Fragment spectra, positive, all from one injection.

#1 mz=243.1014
(86.0957;7)
(131.0492;29) C9H7O+
(133.0613;5)
(141.0699;6) C11H9+
(145.0641;6) C10H9O+ (C5H6O2 lost)
(159.0438;8) C10H7O2+ (C5H8O lost)
(173.0596;9) C11H9O2+ (C4H6O lost)
(175.0388;8) C10H7O3+ (C5H8 lost)
(177.0529;9)
(187.0379;14)
(188.0457;6)
(189.0546;75) C11H9O3+ (C4H6 lost)
(190.0591;6)
(201.0559;21)
(213.0556;7) C13H9O3+ (C2H6 lost)
(215.0669;4)
(227.0721;5)
(243.1018;100) C15H15O3+ (precursor)
Annotation: Composition C15H15O3+; not identified further. Likely class: Coumarins and derivatives. Observed at 1.5 min.

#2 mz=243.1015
(86.0951;10)
(117.0695;8) C9H9+
(131.0485;39) C9H7O+
(145.0606;6)
(157.0622;6)
(159.0443;12) C10H7O2+ (C5H8O lost)
(173.0587;9)
(175.0384;14) C10H7O3+ (C5H8 lost)
(177.0568;7)
(185.0608;8) C12H9O2+ (C3H6O lost)
(187.0414;14)
(189.0540;76) C11H9O3+ (C4H6 lost)
(190.0574;6)
(201.0555;23) C12H9O3+ (C3H6 lost)
(203.0713;7) C12H11O3+ (C3H4 lost)
(213.0546;7) C13H9O3+ (C2H6 lost)
(229.0836;7)
(243.1025;100) C15H15O3+ (precursor)
Annotation: Formula only (level 4): ion C15H15O3+; adduct uncertain. Observed at 1.5 min.

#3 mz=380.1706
(85.0284;2) C4H5O2+
(127.0392;1)
(145.0496;1)
(159.0680;2)
(174.0909;13) C11H12NO+
(175.0942;1)
(186.0924;1)
(200.1070;8) C13H14NO+
(201.1106;1)
(218.1179;41) C13H16NO2+
(219.1204;5)
(220.0984;1)
(228.1021;3) C14H14NO2+
(260.1301;1)
(336.1437;4) C17H22NO6+ (C2H4O lost)
(380.1711;100) C19H26NO7+ (precursor)
Annotation: Likely formula C19H25NO7 ([M+H]+, ion C19H26NO7+). Observed at 1.6 min.

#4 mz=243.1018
(86.0955;13)
(115.0547;5) C9H7+
(131.0487;24) C9H7O+
(143.0496;6) C10H7O+
(155.0839;7)
(159.0438;13) C10H7O2+ (C5H8O lost)
(161.0589;6) C10H9O2+ (C5H6O lost)
(173.0601;13) C11H9O2+ (C4H6O lost)
(175.0382;14) C10H7O3+ (C5H8 lost)
(177.0544;5) C10H9O3+ (C5H6 lost)
(187.0393;15) C11H7O3+ (C4H8 lost)
(189.0548;75) C11H9O3+ (C4H6 lost)
(200.0805;5)
(201.0549;29) C12H9O3+ (C3H6 lost)
(213.0571;13)
(214.0591;6)
(215.0683;6)
(243.1007;100) C15H15O3+ (precursor)
Annotation: Formula only (level 4): ion C15H15O3+; adduct uncertain. Observed at 1.6 min.

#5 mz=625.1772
(303.0696;54) C12H15O9+
(325.0707;43) C18H13O6+
(337.0706;42) C19H13O6+
(355.0824;66) C19H15O7+
(367.0825;40) C20H15O7+
(385.0928;27) C20H17O8+
(409.0930;42)
(421.0906;27)
(439.1043;26)
(451.1032;28)
(469.1125;33)
(487.1253;87) C24H23O11+
(488.1282;29)
(505.1330;44) C24H25O12+
(589.1550;29) C28H29O14+ (2 H2O lost)
(607.1656;100) C28H31O15+ (H2O lost)
(622.0262;26)
(625.1788;78) C28H33O16+ (precursor)
Annotation: Composition C28H33O16+; not identified further. Observed at 1.6 min.

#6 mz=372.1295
(81.0331;9) C5H5O+
(106.0291;39) C6H4NO+
(124.0387;58) C6H6NO2+
(127.0402;12)
(133.1007;11) C10H13+
(145.0296;9)
(146.0305;9)
(147.0432;38) C9H7O2+
(175.1490;10) C13H19+
(177.0549;35) C10H9O3+
(178.0602;8)
(207.0628;8)
(232.0583;8)
(250.0696;41)
(268.0811;100) C12H14NO6+
(269.0839;16)
(286.0889;10)
(372.1290;40) C16H22NO9+ (precursor)
Annotation: Likely formula C16H21NO9 ([M+H]+, ion C16H22NO9+). Observed at 1.6 min.
Structure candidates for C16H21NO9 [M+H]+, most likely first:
CC(C)(OC1OC(COC(=O)c2cccnc2)C(O)C(O)C1O)C(=O)O (in silico) (0.13)
other (0.87)

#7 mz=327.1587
(135.1168;8) C10H15+
(147.0432;6) C9H7O2+
(149.0582;10)
(187.1173;5)
(203.0327;9)
(205.1215;9) C13H17O2+
(211.0747;7) C14H11O2+
(213.0539;8) C13H9O3+
(217.0506;7) C12H9O4+
(239.0694;32) C15H11O3+ (C5H12O lost)
(241.0494;9) C14H9O4+ (C6H14 lost)
(253.0892;5)
(259.0938;9)
(271.0978;31) C16H15O4+ (C4H8 lost)
(285.1128;19) C17H17O4+ (C3H6 lost)
(297.1121;21) C18H17O4+ (C2H6 lost)
(310.1633;6)
(327.1601;100) C20H23O4+ (precursor)
Annotation: Likely formula C20H22O4 ([M+H]+, ion C20H23O4+). Observed at 1.6 min.
Structure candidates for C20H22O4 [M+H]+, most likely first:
Dentatin, C=CC(C)(C)c1c2c(c(OC)c3ccc(=O)oc13)C=CC(C)(C)O2 (0.29)
C=CC(C)(C)c1c(OC)c2c(c3ccc(=O)oc13)OC(C)(C)C=C2 (0.17)
other (0.54)

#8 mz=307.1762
(81.0332;3)
(114.1003;8)
(115.0864;4) C5H11N2O+
(117.0331;6) C8H5O+
(127.0397;9)
(145.0279;40) C9H5O2+
(177.0548;100) C10H9O3+
(178.0577;10)
(248.1290;6) C14H18NO3+ (CH5N3 lost)
(290.0688;3)
(290.1462;7)
(307.1768;91) C15H23N4O3+ (precursor)
Annotation: C15H22N4O3, [M+H]+: Feruloyl agmatine or an isomer (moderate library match). COc1cc(C=CC(=O)NCCCCN=C(N)N)ccc1O. Observed at 1.7 min.

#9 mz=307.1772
(114.1021;3) C5H12N3+
(117.0323;4)
(145.0284;30) C9H5O2+
(149.0593;6) C9H9O2+
(177.0541;100) C10H9O3+
(178.0581;9)
(248.1277;4) C14H18NO3+ (CH5N3 lost)
(290.1486;6) C15H20N3O3+ (NH3 lost)
(307.1783;79) C15H23N4O3+ (precursor)
Annotation: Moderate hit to Feruloyl agmatine, COc1cc(C=CC(=O)NCCCCN=C(N)N)ccc1O; C15H22N4O3 as [M+H]+. The formula is firmer than the structure. Class: Cinnamic acids and derivatives. Observed at 1.8 min.

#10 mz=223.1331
(79.0529;12)
(81.0688;19)
(93.0709;13) C7H9+
(105.0695;18) C8H9+
(113.0241;24) C5H5O3+
(119.0841;23)
(121.0639;13) C8H9O+
(121.1007;13) C9H13+
(123.0452;13)
(137.0612;13)
(149.0595;100) C9H9O2+ (C4H10O lost)
(150.0653;15)
(159.1160;33) C12H15+ (CH2O2 + H2O lost)
(163.0764;12) C10H11O2+ (C3H8O lost)
(167.0706;71) C9H11O3+ (C4H8 lost)
(187.1151;16)
(205.1227;53) C13H17O2+ (H2O lost)
(223.1351;38) C13H19O3+ (precursor)
Annotation: Composition C13H19O3+; not identified further. Observed at 1.8 min.

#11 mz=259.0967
(161.0571;3)
(177.0521;3)
(189.0551;5) C11H9O3+ (C4H6O lost)
(201.0541;5) C12H9O3+ (C3H6O lost)
(202.0254;3)
(203.0315;3)
(205.0500;10) C11H9O4+ (C4H6 lost)
(213.0541;4) C13H9O3+ (C2H6O lost)
(217.0496;8) C12H9O4+ (C3H6 lost)
(217.0845;3)
(227.0710;10) C14H11O3+ (CH4O lost)
(229.0500;41) C13H9O4+ (C2H6 lost)
(230.0510;3)
(231.0673;3)
(243.0636;6)
(243.1006;3)
(244.0730;6) C14H12O4+•
(259.0969;100) C15H15O4+ (precursor)
Annotation: Likely formula C15H14O4 ([M+H]+, ion C15H15O4+). Likely class: Coumarins and derivatives. Observed at 1.8 min.
Structure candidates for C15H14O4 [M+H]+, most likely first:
Xanthoxyletin, COc1c2c(cc3oc(=O)ccc13)OC(C)(C)C=C2 (0.24)
5-Methoxyseselin, COc1cc2c(c3oc(=O)ccc13)C=CC(C)(C)O2 (0.07)
other (0.69)

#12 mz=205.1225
(95.0112;8)
(105.0695;24) C8H9+
(117.0701;12) C9H9+ (C4H8O2 lost)
(119.0470;10)
(119.0863;21) C9H11+ (C4H6O2 lost)
(123.0465;12)
(129.0701;8) C10H9+ (C3H8O2 lost)
(130.0763;7)
(131.0850;20) C10H11+ (C3H6O2 lost)
(133.1005;8) C10H13+ (C3H4O2 lost)
(145.0640;26) C10H9O+ (C3H8O lost)
(145.1018;13) C11H13+ (C2H4O2 lost)
(149.0586;19)
(159.1174;84) C12H15+ (CH2O2 lost)
(161.1328;7) C12H17+ (CO2 lost)
(175.0384;28)
(187.1125;22) C13H15O+ (H2O lost)
(205.1235;100) C13H17O2+ (precursor)
Annotation: Composition C13H17O2+; not identified further. Possibly an in-source product of scan 10. Observed at 1.8 min.

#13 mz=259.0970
(161.0594;3) C10H9O2+ (C5H6O2 lost)
(173.0586;3)
(177.0546;2) C10H9O3+ (C5H6O lost)
(189.0535;5)
(199.0758;3) C13H11O2+ (C2H4O2 lost)
(201.0544;7) C12H9O3+ (C3H6O lost)
(202.0268;2)
(205.0493;10) C11H9O4+ (C4H6 lost)
(213.0544;4) C13H9O3+ (C2H6O lost)
(217.0491;6) C12H9O4+ (C3H6 lost)
(217.0852;3) C13H13O3+ (C2H2O lost)
(227.0712;12) C14H11O3+ (CH4O lost)
(229.0494;34) C13H9O4+ (C2H6 lost)
(230.0570;3)
(231.0665;2) C13H11O4+ (C2H4 lost)
(243.0669;3)
(244.0703;3)
(259.0972;100) C15H15O4+ (precursor)
Annotation: Likely formula C15H14O4 ([M+H]+, ion C15H15O4+). Likely class: Coumarins and derivatives. Observed at 1.8 min.
Structure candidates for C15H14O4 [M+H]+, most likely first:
Xanthoxyletin, COc1c2c(cc3oc(=O)ccc13)OC(C)(C)C=C2 (0.24)
5-Methoxyseselin, COc1cc2c(c3oc(=O)ccc13)C=CC(C)(C)O2 (0.07)
other (0.69)

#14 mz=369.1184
(85.0279;9) C4H5O2+
(91.0536;17) C7H7+
(101.0220;9)
(119.0488;14) C8H7O+
(144.1020;11)
(145.0278;17) C9H5O2+
(147.0440;100) C9H7O2+
(148.0502;11)
(151.0387;10) C8H7O3+
(175.0404;24)
(177.0544;37) C10H9O3+
(193.0862;13) C11H13O3+
(207.0665;85) C11H11O4+
(208.0718;14)
(351.1088;20) C17H19O8+ (H2O lost)
(367.1364;25)
(367.2907;9)
(369.1178;37) C17H21O9+ (precursor)
Annotation: Composition C17H21O9+; not identified further. Observed at 1.8 min.
Structure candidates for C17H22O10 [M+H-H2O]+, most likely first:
COc1cc(C=CC(=O)OCC(O)C(O)C(O)C(O)C=O)cc(OC)c1O (0.07)
sinapoyl glucose, COc1cc(C=CC(=O)C(=O)C(O)C(O)C(O)C(O)CO)cc(OC)c1O (0.03)
other (0.90)

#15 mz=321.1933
(91.0529;6)
(117.0333;4) C8H5O+
(128.1182;4) C6H14N3+
(145.0281;24) C9H5O2+
(149.0616;5)
(177.0553;100) C10H9O3+
(178.0591;5)
(248.1260;10)
(259.0972;3)
(281.0795;8)
(304.1687;4)
(321.1938;67) C16H25N4O3+ (precursor)
Annotation: Likely formula C16H24N4O3 ([M+H]+, ion C16H25N4O3+). Likely class: Cinnamic acids and derivatives. Observed at 1.9 min.
Structure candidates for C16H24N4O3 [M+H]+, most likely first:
CN=C(N)NCCCCNC(=O)C=Cc1ccc(O)c(OC)c1 (in silico) (0.20)
other (0.80)

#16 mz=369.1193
(81.0706;10) C6H9+
(85.0306;13)
(91.0539;28) C7H7+
(113.0231;11) C5H5O3+
(119.0482;23) C8H7O+
(127.0385;13) C6H7O3+
(147.0449;100) C9H7O2+
(151.0384;11) C8H7O3+
(175.0398;29) C10H7O3+
(177.0559;51)
(193.0869;34) C11H13O3+
(207.0651;87) C11H11O4+
(215.0509;9)
(322.1114;13)
(351.1106;13)
(352.1093;12)
(367.1657;36)
(369.1239;28)
Annotation: Composition C17H21O9+; not identified further. Observed at 1.9 min.

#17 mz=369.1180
(91.0542;26) C7H7+
(113.0234;9) C5H5O3+
(119.0488;21) C8H7O+
(141.0185;9) C6H5O4+
(145.0283;11) C9H5O2+
(147.0442;100) C9H7O2+
(148.0488;10)
(175.0376;20)
(177.0556;34) C10H9O3+
(186.0545;14)
(193.0868;16) C11H13O3+
(207.0656;47) C11H11O4+
(208.0732;9)
(212.0705;12)
(322.1089;31)
(351.1060;8) C17H19O8+ (H2O lost)
(367.1662;69)
(369.1176;32) C17H21O9+ (precursor)
Annotation: Composition C17H21O9+; not identified further. Observed at 1.9 min.

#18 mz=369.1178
(85.0269;9)
(91.0538;100) C7H7+
(97.0271;14)
(113.0228;26) C5H5O3+
(137.0588;10) C8H9O2+
(141.0184;15) C6H5O4+
(145.0288;18) C9H5O2+
(147.0458;9)
(159.0287;10) C6H7O5+
(175.0388;16) C10H7O3+
(177.0540;49) C10H9O3+
(193.0856;88) C11H13O3+
(207.0652;55) C11H11O4+
(215.0535;15)
(235.0950;31)
(351.1020;11)
(367.1747;11)
(369.1195;78) C17H21O9+ (precursor)
Annotation: Composition C17H21O9+; not identified further. Likely class: Organooxygen compounds. Observed at 2.0 min.

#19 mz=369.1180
(85.0278;15) C4H5O2+
(91.0534;82) C7H7+
(113.0223;17)
(119.0483;22) C8H7O+
(131.0348;18) C5H7O4+
(137.0591;36) C8H9O2+
(141.0179;28) C6H5O4+
(145.0291;15) C9H5O2+
(177.0554;78) C10H9O3+
(193.0861;79) C11H13O3+
(207.0655;66) C11H11O4+
(208.0678;17)
(215.0582;22)
(235.0956;28) C13H15O4+
(336.1243;17)
(351.1073;17) C17H19O8+ (H2O lost)
(367.1641;16)
(369.1197;100) C17H21O9+ (precursor)
Annotation: Composition C17H21O9+; not identified further. Likely class: Organooxygen compounds. Observed at 2.0 min.

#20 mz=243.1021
(115.0524;5)
(131.0494;34) C9H7O+
(145.0652;4) C10H9O+ (C5H6O2 lost)
(147.0425;6)
(159.0428;9)
(161.0602;4) C10H9O2+ (C5H6O lost)
(165.0690;4) C13H9+ (C2H6O3 lost)
(173.0585;12)
(175.0423;11)
(187.0391;13) C11H7O3+ (C4H8 lost)
(189.0547;81) C11H9O3+ (C4H6 lost)
(190.0567;4)
(197.0587;4) C13H9O2+ (C2H6O lost)
(199.0744;6) C13H11O2+ (C2H4O lost)
(201.0529;19)
(203.0688;5)
(215.0696;4) C13H11O3+ (C2H4 lost)
(243.1020;100) C15H15O3+ (precursor)
Annotation: Composition C15H15O3+; not identified further. Observed at 2.1 min.

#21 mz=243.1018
(115.0569;5)
(131.0488;32) C9H7O+
(157.0636;4)
(159.0457;12)
(171.0419;5)
(173.0589;6) C11H9O2+ (C4H6O lost)
(174.0614;3)
(175.0399;10) C10H7O3+ (C5H8 lost)
(177.0546;3) C10H9O3+ (C5H6 lost)
(185.0612;4)
(187.0378;12)
(189.0546;49) C11H9O3+ (C4H6 lost)
(190.0607;6)
(201.0539;16) C12H9O3+ (C3H6 lost)
(201.0924;3)
(202.0614;6) C12H10O3+•
(211.0775;4)
(243.1021;100) C15H15O3+ (precursor)
Annotation: Composition C15H15O3+; not identified further. Likely class: Coumarins and derivatives. Observed at 2.1 min.

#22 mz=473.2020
(85.0289;33) C4H5O2+
(105.0173;10) C3H5O4+
(123.1171;44) C9H15+
(127.0380;19) C6H7O3+
(145.0508;17)
(147.1157;11)
(149.0959;15) C10H13O+
(177.0542;14) C10H9O3+
(189.1278;22) C13H17O+
(207.0665;19)
(207.1381;100) C13H19O2+
(208.1423;12)
(225.1491;99) C13H21O3+
(226.1528;15)
(229.0854;37) C14H13O3+
(245.1163;10) C15H17O3+
(471.1908;13)
(473.2029;11) C22H33O11+ (precursor)
Annotation: Likely formula C22H32O11 ([M+H]+, ion C22H33O11+). Observed at 2.1 min.

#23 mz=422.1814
(86.0964;3) C5H12N+
(127.0385;3) C6H7O3+
(130.0643;4) C9H8N+
(134.0585;3)
(158.0605;3) C10H8NO+
(176.0710;28) C10H10NO2+
(177.0745;4)
(188.0715;24) C11H10NO2+
(189.0731;3)
(200.0730;3)
(210.0903;5) C14H12NO+
(212.0710;6) C13H10NO2+
(242.1178;54) C15H16NO2+
(243.1216;12)
(258.1125;6) C15H16NO3+
(260.1284;44) C15H18NO3+
(261.1332;5)
(422.1819;100) C21H28NO8+ (precursor)
Annotation: Likely formula C21H27NO8 ([M+H]+, ion C21H28NO8+). Likely class: Quinolines and derivatives. Observed at 2.1 min.
Structure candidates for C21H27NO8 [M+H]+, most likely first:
COc1c2c(nc3ccccc13)OC(C)(C)C(OC1OC(CO)C(O)C(O)C1O)C2 (in silico) (0.12)
other (0.88)

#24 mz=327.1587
(155.0884;7)
(167.1048;6)
(183.0806;8) C13H11O+
(185.0577;8)
(214.0602;7)
(217.0461;8)
(231.0673;6)
(239.0713;36) C15H11O3+ (C5H12O lost)
(240.0770;6)
(241.0487;12) C14H9O4+ (C6H14 lost)
(253.0845;7)
(255.0631;13)
(259.0947;6)
(271.0962;20) C16H15O4+ (C4H8 lost)
(272.1009;7)
(285.1136;20) C17H17O4+ (C3H6 lost)
(297.1109;26) C18H17O4+ (C2H6 lost)
(327.1608;100) C20H23O4+ (precursor)
Annotation: Likely formula C20H22O4 ([M+H]+, ion C20H23O4+). Observed at 2.2 min.
Structure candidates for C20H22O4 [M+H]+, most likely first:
Dentatin, C=CC(C)(C)c1c2c(c(OC)c3ccc(=O)oc13)C=CC(C)(C)O2 (0.29)
C=CC(C)(C)c1c(OC)c2c(c3ccc(=O)oc13)OC(C)(C)C=C2 (0.17)
other (0.54)

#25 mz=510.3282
(127.0393;3) C6H7O3+
(149.0581;2)
(247.1323;7) C15H19O3+
(251.0683;6)
(277.2375;2) C15H33O4+
(281.0798;11)
(282.0835;3)
(294.2428;4)
(312.2527;6) C18H34NO3+
(327.1447;3)
(330.2667;8)
(331.2661;3)
(347.0772;5)
(348.2755;31) C18H38NO5+
(349.2769;5)
(492.3202;4)
(508.1906;3)
(510.3281;100) C24H48NO10+ (precursor)
Annotation: Composition C24H48NO10+; not identified further. Observed at 2.3 min.
Structure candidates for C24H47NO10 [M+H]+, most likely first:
CCCCCCCCCCCCNC1C(CO)OC(OC2OC(CO)C(O)C(O)C2O)C(O)C1O (0.06)
OCC1NCC(O)C(O)C1OCCCCCCCCCCCCOC1OC(CO)C(O)C(O)C1O (0.05)
CCCCCCCCCCCCNC1OC(CO)C(OC2OC(CO)C(O)C(O)C2O)C(O)C1O (0.04)
other (0.85)

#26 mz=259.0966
(161.0576;3)
(189.0549;9) C11H9O3+ (C4H6O lost)
(201.0543;8) C12H9O3+ (C3H6O lost)
(202.0278;3)
(203.0341;3) C11H7O4+ (C4H8 lost)
(205.0498;8) C11H9O4+ (C4H6 lost)
(213.0554;4) C13H9O3+ (C2H6O lost)
(217.0488;6) C12H9O4+ (C3H6 lost)
(226.0617;3)
(227.0713;10) C14H11O3+ (CH4O lost)
(228.0708;2)
(229.0501;35) C13H9O4+ (C2H6 lost)
(230.0543;5)
(241.0848;2) C15H13O3+ (H2O lost)
(243.0648;5) C14H11O4+ (CH4 lost)
(243.1039;3)
(244.0740;5) C14H12O4+•
(259.0967;100) C15H15O4+ (precursor)
Annotation: Likely formula C15H14O4 ([M+H]+, ion C15H15O4+). Observed at 2.3 min.
Structure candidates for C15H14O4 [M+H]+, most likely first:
Xanthoxyletin, COc1c2c(cc3oc(=O)ccc13)OC(C)(C)C=C2 (0.24)
5-Methoxyseselin, COc1cc2c(c3oc(=O)ccc13)C=CC(C)(C)O2 (0.07)
other (0.69)

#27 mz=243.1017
(84.0799;3)
(131.0486;20) C9H7O+
(132.0563;4) C9H8O+•
(145.0622;3)
(159.0464;5)
(171.0444;5) C11H7O2+ (C4H8O lost)
(171.1184;3)
(175.0392;14) C10H7O3+ (C5H8 lost)
(177.0549;4) C10H9O3+ (C5H6 lost)
(187.0388;13) C11H7O3+ (C4H8 lost)
(189.0544;45) C11H9O3+ (C4H6 lost)
(190.0617;15) C11H10O3+•
(199.0401;6) C12H7O3+ (C3H8 lost)
(201.0542;21) C12H9O3+ (C3H6 lost)
(203.0687;5)
(211.0743;4) C14H11O2+ (CH4O lost)
(213.0526;9)
(243.1014;100) C15H15O3+ (precursor)
Annotation: Composition C15H15O3+; not identified further. Likely class: Coumarins and derivatives. Observed at 2.3 min.

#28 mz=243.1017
(131.0487;32) C9H7O+
(132.0510;7)
(159.0453;9)
(165.0726;8)
(173.0600;7) C11H9O2+ (C4H6O lost)
(174.0376;5)
(175.0391;17) C10H7O3+ (C5H8 lost)
(183.0781;6)
(187.0392;20) C11H7O3+ (C4H8 lost)
(188.0821;5)
(189.0555;59) C11H9O3+ (C4H6 lost)
(197.0603;5) C13H9O2+ (C2H6O lost)
(201.0551;39) C12H9O3+ (C3H6 lost)
(211.0734;8)
(213.0902;5) C14H13O2+ (CH2O lost)
(214.0597;5)
(228.0794;6) C14H12O3+•
(243.1027;100) C15H15O3+ (precursor)
Annotation: Composition C15H15O3+; not identified further. Likely class: Coumarins and derivatives. Observed at 2.4 min.

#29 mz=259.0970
(161.0607;2) C10H9O2+ (C5H6O2 lost)
(173.0614;2)
(189.0546;5) C11H9O3+ (C4H6O lost)
(190.0595;2)
(201.0563;6)
(202.0262;2) C11H6O4+•
(202.0897;2)
(205.0499;11) C11H9O4+ (C4H6 lost)
(213.0547;5) C13H9O3+ (C2H6O lost)
(217.0501;6) C12H9O4+ (C3H6 lost)
(227.0701;12) C14H11O3+ (CH4O lost)
(229.0493;22) C13H9O4+ (C2H6 lost)
(229.0870;2) C14H13O3+ (CH2O lost)
(230.0526;3)
(231.0628;2)
(243.0652;2) C14H11O4+ (CH4 lost)
(244.0731;3) C14H12O4+•
(259.0977;100) C15H15O4+ (precursor)
Annotation: Likely formula C15H14O4 ([M+H]+, ion C15H15O4+). Observed at 2.4 min.
Structure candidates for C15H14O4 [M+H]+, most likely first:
Xanthoxyletin, COc1c2c(cc3oc(=O)ccc13)OC(C)(C)C=C2 (0.24)
5-Methoxyseselin, COc1cc2c(c3oc(=O)ccc13)C=CC(C)(C)O2 (0.07)
other (0.69)

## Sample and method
Organism: Citrus sinensis
Instrument: maXis 4G
Preparation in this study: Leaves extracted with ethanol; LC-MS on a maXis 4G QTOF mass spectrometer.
Method: maXis 4G LC-MS
Material: leaf
Extract: ethanol
Study: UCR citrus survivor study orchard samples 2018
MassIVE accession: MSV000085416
